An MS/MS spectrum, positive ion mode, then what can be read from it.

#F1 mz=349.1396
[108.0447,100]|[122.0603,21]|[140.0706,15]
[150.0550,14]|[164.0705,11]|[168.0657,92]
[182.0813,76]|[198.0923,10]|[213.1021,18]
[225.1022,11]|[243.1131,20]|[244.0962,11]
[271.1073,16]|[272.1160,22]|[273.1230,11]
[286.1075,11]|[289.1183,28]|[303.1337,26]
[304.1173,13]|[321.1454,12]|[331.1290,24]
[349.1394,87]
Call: Likely formula C17H20N2O6 ([M+H]+, ion C17H21N2O6+). Collision energy 27.5.
Assigned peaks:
  m/z 349.1394 C17H21N2O6+ (precursor)
  m/z 331.1290 C17H19N2O5+ loss of H2O
  m/z 321.1454 C16H21N2O5+ loss of CO
  m/z 303.1337 C16H19N2O4+ loss of CH2O2
  m/z 289.1183 C15H17N2O4+ loss of C2H4O2
  m/z 286.1075 C16H16NO4+ loss of CH5NO2
  m/z 273.1230 C15H17N2O3+ loss of C2H4O3
  m/z 272.1160 C15H16N2O3+•
  m/z 271.1073 C15H15N2O3+ loss of C2H6O3
  m/z 243.1131 C14H15N2O2+
  m/z 225.1022 C14H13N2O+
  m/z 213.1021 C13H13N2O+
  m/z 198.0923 C13H12NO+
  m/z 182.0813 C9H12NO3+
  m/z 168.0657 C8H10NO3+
  m/z 164.0705 C9H10NO2+
  m/z 150.0550 C8H8NO2+
  m/z 140.0706 C7H10NO2+
  m/z 122.0603 C7H8NO+
  m/z 108.0447 C6H6NO+

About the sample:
Organism listed for the study: Sagittaria trifolia
Acquired on: Q Exactive
Project: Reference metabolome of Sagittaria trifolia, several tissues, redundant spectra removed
